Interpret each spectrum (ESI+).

MsmsSpectrum(title="S1", precursor=224.1271, charge="1+", peak_mz=[58.065, 60.081, 79.054, 91.054, 93.069, 119.049, 121.064, 155.117, 155.974, 165.054, 166.122, 177.955, 178.122, 200.971, 206.116, 206.152, 207.148, 224.127], rel=[88, 67, 71, 18, 216, 16, 183, 9, 16, 400, 114, 9, 11, 18, 22, 12, 20, 999], label=["C3H8N+", "C3H10N+", "C6H7+", "C7H7+", "C7H9+", "", "C8H9O+", "", "", "C9H9O3+ (C3H9N lost)", "C10H16NO+ (C2H2O2 lost)", "", "", "", "C12H16NO2+ (H2O lost)", "", "", "C12H18NO3+ precursor"])
Call: Ion formula C12H18NO3+; adduct and structure open. RT 3.8 min.

MsmsSpectrum(title="S2", precursor=289.1741, charge="1+", peak_mz=[84.044, 86.096, 116.070, 144.065, 146.117, 156.064, 183.101, 184.132, 212.127, 272.147, 289.174], rel=[282, 999, 35, 141, 894, 23, 13, 26, 106, 139, 137], label=["C4H6NO+", "C5H12N+", "", "C6H10NO3+", "C7H16NO2+", "", "", "", "C11H18NO3+ (C2H7NO2 lost)", "C13H22NO5+ (NH3 lost)", "C13H25N2O5+ precursor"])
Call: Likely formula C13H24N2O5 ([M+H]+, ion C13H25N2O5+). Class: Carboxylic acids and derivatives. RT 4.3 min.
Structure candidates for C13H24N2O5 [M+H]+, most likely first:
- COC(=O)C(N)CCC(=O)NC(CC(C)C)C(=O)OC (in silico): 0.13
- something else: 0.87

MsmsSpectrum(title="S3", precursor=298.2206, charge="1+", peak_mz=[59.049, 87.044, 89.059, 103.075, 117.090, 133.085, 147.101, 165.111, 205.142, 223.153, 281.194], rel=[999, 20, 35, 488, 37, 12, 660, 62, 47, 14, 161], label=["C3H7O+", "", "", "C5H11O2+", "", "", "C7H15O3+", "C7H17O4+", "C10H21O4+ (C3H11NO2 lost)", "", "C13H29O6+ (NH3 lost)"])
Call: Likely formula C13H28O6 ([M+NH4]+, ion C13H32NO6+). Class: Organooxygen compounds. RT 4.3 min.
Structure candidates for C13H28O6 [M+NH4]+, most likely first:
- COCCOCCCOCCOCCOCCOC (in silico): 0.09
- OCCCOCCCOCCCOCCOCCO (in silico): 0.03
- something else: 0.88

MsmsSpectrum(title="S4", precursor=188.1271, charge="1+", peak_mz=[55.054, 67.054, 79.054, 83.085, 86.060, 93.069, 97.101, 107.085, 109.101, 124.111, 125.095, 135.080, 142.122, 152.106, 153.090, 170.117, 171.101, 171.120], rel=[43, 57, 45, 133, 29, 45, 257, 287, 38, 125, 396, 257, 241, 163, 227, 999, 29, 33], label=["C4H7+", "C5H7+", "C6H7+", "C6H11+", "", "C7H9+ (C2H9NO3 lost)", "C7H13+ (C2H5NO3 lost)", "C8H11+ (CH7NO3 lost)", "", "C8H14N+ (CH2O2 + H2O lost)", "C8H13O+ (CH5NO2 lost)", "C9H11O+ (2 H2O + NH3 lost)", "C8H16NO+ (CH2O2 lost)", "C9H14NO+ (2 H2O lost)", "C9H13O2+ (H2O + NH3 lost)", "C9H16NO2+ (H2O lost)", "", ""])
Call: Likely formula C9H17NO3 ([M+H]+, ion C9H18NO3+). Class: Fatty Acyls. RT 3.8 min.
Structure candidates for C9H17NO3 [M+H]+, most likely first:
- 9-amino-9-oxononanoic acid, NC(=O)CCCCCCCC(=O)O: 0.33
- 8-amino-7-oxononanoic acid, CC(N)C(=O)CCCCCC(=O)O: 0.07
- 8-amino-2-methyl-8-oxooctanoic acid, CC(CCCCCC(N)=O)C(=O)O: 0.05
- something else: 0.55

MsmsSpectrum(title="S5", precursor=224.1268, charge="1+", peak_mz=[58.065, 60.081, 79.054, 91.054, 93.069, 119.049, 121.064, 155.974, 164.069, 165.054, 177.955, 182.901, 192.101, 200.972, 206.116, 206.153, 207.075, 224.127], rel=[87, 61, 66, 15, 224, 16, 178, 21, 16, 404, 12, 11, 54, 23, 17, 91, 16, 999], label=["C3H8N+", "C3H10N+", "C6H7+", "", "C7H9+", "C8H7O+", "C8H9O+", "", "C9H10NO2+ (C3H8O lost)", "C9H9O3+ (C3H9N lost)", "", "", "C11H14NO2+ (CH4O lost)", "", "C12H16NO2+ (H2O lost)", "", "", "C12H18NO3+ precursor"])
Call: Ion formula C12H18NO3+; adduct and structure open. RT 4.0 min.

MsmsSpectrum(title="S6", precursor=197.1161, charge="1+", peak_mz=[91.054, 93.069, 95.048, 105.069, 107.085, 109.100, 119.085, 121.064, 133.100, 135.116, 137.059, 137.096, 151.111, 161.095, 165.054, 179.106, 179.153, 197.118], rel=[45, 118, 45, 49, 306, 88, 51, 38, 311, 485, 45, 77, 73, 262, 82, 999, 100, 660], label=["C7H7+", "C7H9+", "C6H7O+", "C8H9+ (C3H8O3 lost)", "C8H11+ (C3H6O3 lost)", "C8H13+ (C3H4O3 lost)", "C9H11+ (C2H6O3 lost)", "C8H9O+ (C3H8O2 lost)", "C10H13+ (CH2O2 + H2O lost)", "C10H15+ (CH2O3 lost)", "C8H9O2+ (C3H8O lost)", "C9H13O+ (C2H4O2 lost)", "C10H15O+ (CH2O2 lost)", "C11H13O+ (2 H2O lost)", "", "C11H15O2+ (H2O lost)", "", "C11H17O3+ precursor"])
Call: Loliolide, C11H16O3, [M+H]+, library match (level 2). SMILES CC1(C)CC(O)CC2(C)OC(=O)C=C12. Class: Benzofurans. RT 4.3 min.

MsmsSpectrum(title="S7", precursor=178.1215, charge="1+", peak_mz=[58.065, 59.073, 72.044, 88.021, 91.054, 105.069, 107.085, 109.064, 119.048, 119.085, 120.052, 123.080, 133.100, 150.090, 151.074, 160.075, 161.094, 178.122], rel=[137, 8, 41, 22, 61, 8, 7, 7, 340, 6, 8, 8, 10, 46, 6, 16, 8, 999], label=["C3H8N+", "", "C3H6NO+", "", "C7H7+ (C4H9NO lost)", "", "", "", "C8H7O+ (C3H9N lost)", "", "", "", "", "C9H12NO+ (C2H4 lost)", "", "", "", "C11H16NO+ precursor"])
Call: Ion formula C11H16NO+; adduct and structure open. RT 3.9 min.
Structure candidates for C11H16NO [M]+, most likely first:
- (3-formylphenyl)methyl-trimethylazanium, C[N+](C)(C)Cc1cccc(C=O)c1: 0.17
- (2-formylphenyl)methyl-trimethylazanium, C[N+](C)(C)Cc1ccccc1C=O: 0.17
- trimethyl(phenacyl)azanium, C[N+](C)(C)CC(=O)c1ccccc1: 0.16
- (4-formylphenyl)methyl-trimethylazanium, C[N+](C)(C)Cc1ccc(C=O)cc1: 0.04
- something else: 0.46

MsmsSpectrum(title="S8", precursor=178.1216, charge="1+", peak_mz=[58.065, 59.073, 88.021, 91.054, 105.069, 119.048, 119.085, 120.052, 132.080, 133.100, 134.059, 136.075, 150.090, 160.075, 161.095, 162.054, 164.039, 178.121], rel=[160, 15, 24, 69, 6, 373, 9, 7, 17, 15, 38, 12, 8, 75, 9, 64, 13, 999], label=["C3H8N+", "", "", "C7H7+ (C4H9NO lost)", "", "C8H7O+ (C3H9N lost)", "", "", "C9H10N+ (C2H6O lost)", "", "C8H8NO+ (C3H8 lost)", "", "", "", "", "", "", "C11H16NO+ precursor"])
Call: Ion formula C11H16NO+; adduct and structure open. RT 4.1 min.
Structure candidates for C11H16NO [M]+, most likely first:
- (3-formylphenyl)methyl-trimethylazanium, C[N+](C)(C)Cc1cccc(C=O)c1: 0.09
- (2-formylphenyl)methyl-trimethylazanium, C[N+](C)(C)Cc1ccccc1C=O: 0.09
- trimethyl(phenacyl)azanium, C[N+](C)(C)CC(=O)c1ccccc1: 0.09
- (4-formylphenyl)methyl-trimethylazanium, C[N+](C)(C)Cc1ccc(C=O)cc1: 0.04
- something else: 0.69

MsmsSpectrum(title="S9", precursor=194.1167, charge="1+", peak_mz=[58.065, 76.075, 89.059, 106.064, 109.958, 131.085, 135.043, 141.970, 148.075, 148.111, 149.059, 162.090, 166.122, 170.972, 176.070, 176.106, 176.142, 194.117], rel=[78, 10, 12, 10, 10, 11, 258, 21, 12, 34, 11, 11, 141, 31, 37, 139, 97, 999], label=["C3H8N+", "", "", "", "", "C10H11+ (CH5NO2 lost)", "C8H7O2+ (C3H9N lost)", "", "C9H10NO+ (C2H6O lost)", "C10H14N+ (CH2O2 lost)", "C9H9O2+ (C2H7N lost)", "C10H12NO+ (CH4O lost)", "C10H16NO+ (CO lost)", "", "", "C11H14NO+ (H2O lost)", "", "C11H16NO2+ precursor"])
Call: Likely formula C11H15NO2 ([M+H]+, ion C11H16NO2+). RT 3.8 min.
Structure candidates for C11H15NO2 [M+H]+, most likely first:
- Methedrone, CNC(C)C(=O)c1ccc(OC)cc1: 0.12
- something else: 0.88

MsmsSpectrum(title="S10", precursor=222.1477, charge="1+", peak_mz=[58.065, 60.081, 91.054, 108.080, 119.048, 120.080, 135.043, 136.111, 163.038, 163.074, 176.105, 176.142, 178.122, 190.122, 199.995, 204.101, 204.137, 222.147], rel=[63, 7, 19, 54, 73, 19, 17, 7, 46, 26, 11, 15, 82, 16, 9, 34, 107, 999], label=["C3H8N+", "C3H10N+", "C7H7+", "C7H10N+", "C8H7O+", "C8H10N+", "C8H7O2+ (C5H13N lost)", "C9H14N+ (C4H6O2 lost)", "", "C10H11O2+ (C3H9N lost)", "C11H14NO+ (C2H6O lost)", "C12H18N+ (CH2O2 lost)", "C11H16NO+ (C2H4O lost)", "C12H16NO+ (CH4O lost)", "", "", "C13H18NO+ (H2O lost)", "C13H20NO2+ precursor"])
Call: Ion formula C13H20NO2+; adduct and structure open. RT 3.7 min.

MsmsSpectrum(title="S11", precursor=224.1268, charge="1+", peak_mz=[58.065, 60.081, 79.054, 91.054, 93.069, 119.049, 121.064, 155.974, 164.105, 165.054, 177.956, 178.085, 192.100, 200.971, 206.080, 206.116, 206.153, 224.126], rel=[87, 65, 68, 18, 201, 19, 173, 18, 12, 370, 11, 17, 28, 17, 36, 104, 60, 999], label=["C3H8N+", "C3H10N+", "C6H7+", "C7H7+", "C7H9+", "C8H7O+", "C8H9O+", "", "", "C9H9O3+ (C3H9N lost)", "", "C10H12NO2+ (C2H6O lost)", "C11H14NO2+ (CH4O lost)", "", "", "C12H16NO2+ (H2O lost)", "", "C12H18NO3+ precursor"])
Call: Ion formula C12H18NO3+; adduct and structure open. RT 4.1 min.

MsmsSpectrum(title="S12", precursor=208.1321, charge="1+", peak_mz=[84.959, 124.039, 125.985, 143.996, 148.075, 149.059, 149.095, 150.127, 162.090, 162.103, 162.127, 176.070, 184.968, 190.085, 190.122, 190.158, 191.124, 208.132], rel=[112, 41, 19, 40, 22, 49, 17, 16, 20, 18, 73, 18, 111, 42, 841, 217, 20, 999], label=["", "C6H6NO2+ (C6H12 lost)", "", "", "", "C9H9O2+ (C3H9N lost)", "", "", "", "", "C11H16N+ (CH2O2 lost)", "", "", "", "C12H16NO+ (H2O lost)", "", "", "C12H18NO2+ precursor"])
Call: Ion formula C12H18NO2+; adduct and structure open. RT 3.8 min.

MsmsSpectrum(title="S13", precursor=224.1269, charge="1+", peak_mz=[58.065, 60.081, 79.054, 91.054, 93.069, 119.048, 121.064, 155.973, 165.054, 178.049, 178.121, 192.137, 193.141, 194.116, 200.972, 206.116, 206.153, 224.127], rel=[99, 67, 75, 22, 224, 21, 184, 16, 410, 17, 20, 12, 67, 15, 20, 37, 18, 999], label=["C3H8N+", "C3H10N+", "C6H7+", "C7H7+", "C7H9+", "C8H7O+", "C8H9O+", "", "C9H9O3+ (C3H9N lost)", "", "C11H16NO+ (CH2O2 lost)", "", "", "", "", "C12H16NO2+ (H2O lost)", "", "C12H18NO3+ precursor"])
Call: Ion formula C12H18NO3+; adduct and structure open. RT 3.9 min.

MsmsSpectrum(title="S14", precursor=201.1586, charge="1+", peak_mz=[58.065, 79.054, 81.069, 83.060, 95.085, 107.085, 111.043, 114.091, 119.085, 123.080, 124.111, 137.095, 152.106, 169.132, 170.116, 183.148, 184.132, 201.158], rel=[6, 26, 7, 8, 6, 30, 10, 8, 7, 10, 181, 12, 116, 58, 329, 10, 13, 999], label=["", "C6H7+", "", "", "", "C8H11+ (C2H10N2O2 lost)", "", "", "", "", "C8H14N+ (C2H7NO2 lost)", "", "C9H14NO+ (CH7NO lost)", "C9H17N2O+ (CH4O lost)", "C9H16NO2+ (CH5N lost)", "", "", "C10H21N2O2+ precursor"])
Call: Ion formula C10H21N2O2+; adduct and structure open. RT 4.0 min.

MsmsSpectrum(title="S15", precursor=297.1406, charge="1+", peak_mz=[84.959, 152.031, 168.099, 203.115, 232.925, 247.104, 250.935, 252.119, 279.130, 280.114, 297.140], rel=[6, 166, 208, 7, 28, 63, 18, 369, 374, 66, 999], label=["", "C5H7NNaO3+", "C7H15NNaO2+", "", "", "", "", "C11H19NNaO4+ (CH3NO lost)", "C12H20N2NaO4+ (H2O lost)", "C12H19NNaO5+ (NH3 lost)", "C12H22N2NaO5+ precursor"])
Call: Likely formula C12H22N2O5 ([M+Na]+, ion C12H22N2NaO5+). Class: Carboxylic acids and derivatives. RT 3.8 min.
Structure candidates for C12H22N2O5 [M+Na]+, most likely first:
- 7-[[(4S)-4-amino-4-carboxybutanoyl]amino]heptanoic acid, NC(CCC(=O)NCCCCCCC(=O)O)C(=O)O: 0.17
- COC(=O)CCCCCNC(=O)CCC(N)C(=O)O (in silico): 0.04
- something else: 0.79

MsmsSpectrum(title="S16", precursor=222.1476, charge="1+", peak_mz=[58.065, 91.054, 108.080, 119.048, 135.043, 162.127, 163.038, 163.074, 163.111, 176.105, 176.142, 178.122, 190.086, 190.121, 204.100, 204.137, 205.121, 222.147], rel=[63, 17, 14, 63, 21, 60, 37, 23, 15, 24, 10, 70, 9, 172, 31, 115, 11, 999], label=["C3H8N+", "C7H7+", "C7H10N+", "C8H7O+", "C8H7O2+ (C5H13N lost)", "C11H16N+ (C2H4O2 lost)", "", "C10H11O2+ (C3H9N lost)", "C11H15O+ (C2H5NO lost)", "C11H14NO+ (C2H6O lost)", "C12H18N+ (CH2O2 lost)", "C11H16NO+ (C2H4O lost)", "", "C12H16NO+ (CH4O lost)", "", "C13H18NO+ (H2O lost)", "C13H17O2+ (NH3 lost)", "C13H20NO2+ precursor"])
Call: Ion formula C13H20NO2+; adduct and structure open. RT 3.8 min.

MsmsSpectrum(title="S17", precursor=222.1476, charge="1+", peak_mz=[58.065, 91.054, 98.096, 107.049, 110.096, 119.048, 135.043, 136.112, 162.127, 163.038, 163.074, 176.143, 178.122, 187.110, 190.121, 204.102, 204.137, 222.147], rel=[55, 13, 10, 30, 13, 65, 17, 16, 57, 33, 12, 16, 71, 20, 73, 16, 213, 999], label=["C3H8N+", "C7H7+", "C6H12N+", "C7H7O+", "C7H12N+", "C8H7O+", "C8H7O2+ (C5H13N lost)", "C9H14N+ (C4H6O2 lost)", "C11H16N+ (C2H4O2 lost)", "", "C10H11O2+ (C3H9N lost)", "C12H18N+ (CH2O2 lost)", "C11H16NO+ (C2H4O lost)", "C13H15O+ (H2O + NH3 lost)", "C12H16NO+ (CH4O lost)", "", "C13H18NO+ (H2O lost)", "C13H20NO2+ precursor"])
Call: Ion formula C13H20NO2+; adduct and structure open. RT 4.1 min.

MsmsSpectrum(title="S18", precursor=209.1524, charge="1+", peak_mz=[69.033, 71.049, 81.069, 93.069, 95.085, 99.043, 99.080, 107.085, 109.101, 121.100, 123.080, 125.095, 133.100, 135.080, 149.095, 151.111, 173.131, 191.161], rel=[169, 421, 135, 218, 136, 400, 386, 147, 169, 166, 999, 426, 383, 176, 161, 644, 179, 357], label=["C4H5O+", "C4H7O+", "C6H9+", "C7H9+", "C7H11+", "C5H7O2+", "C6H11O+", "C8H11+", "C8H13+", "C9H13+ (C4H8O2 lost)", "C8H11O+ (C5H10O lost)", "C8H13O+ (C5H8O lost)", "C10H13+ (C3H8O2 lost)", "C9H11O+ (C4H10O lost)", "C10H13O+ (C3H8O lost)", "C10H15O+ (C3H6O lost)", "C13H17+ (2 H2O lost)", ""])
Call: Ion formula C13H21O2+; adduct and structure open. RT 4.3 min.

MsmsSpectrum(title="S19", precursor=224.1268, charge="1+", peak_mz=[58.065, 60.081, 79.054, 91.054, 93.069, 119.048, 121.064, 155.974, 164.069, 165.054, 177.956, 192.100, 200.971, 201.096, 206.116, 206.153, 219.106, 224.127], rel=[90, 65, 66, 18, 214, 18, 183, 21, 15, 397, 11, 21, 22, 13, 20, 26, 14, 999], label=["C3H8N+", "C3H10N+", "C6H7+", "C7H7+", "C7H9+", "C8H7O+", "C8H9O+", "", "", "C9H9O3+ (C3H9N lost)", "", "C11H14NO2+ (CH4O lost)", "", "", "C12H16NO2+ (H2O lost)", "", "", "C12H18NO3+ precursor"])
Call: Ion formula C12H18NO3+; adduct and structure open. RT 4.2 min.

MsmsSpectrum(title="S20", precursor=241.1896, charge="1+", peak_mz=[71.049, 81.069, 83.049, 95.085, 99.043, 99.080, 101.107, 107.085, 123.080, 125.095, 140.106, 141.090, 143.106, 182.080, 223.180, 241.190], rel=[64, 21, 17, 57, 619, 14, 770, 173, 109, 255, 10, 107, 30, 9, 22, 999], label=["C4H7O+", "", "", "C7H11+", "C5H7O2+", "", "C5H13N2+", "C8H11+", "C8H11O+", "C8H13O+", "", "C8H13O2+", "", "", "", "C13H25N2O2+ precursor"])
Call: Tentative composition C13H25N2O2+. RT 4.3 min.

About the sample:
Listed for the study as a whole: environmental samples, Synechococcus
Instrument: Q Exactive Plus
Preparation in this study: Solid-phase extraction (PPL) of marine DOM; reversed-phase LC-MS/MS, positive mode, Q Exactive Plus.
Run details: method: positive mode MS2, Q Exactive Plus; material: algal extract
Project: DOM Inter-Laboratory-LCMS-2021-Lab030
Tags: DOM, Interlab study
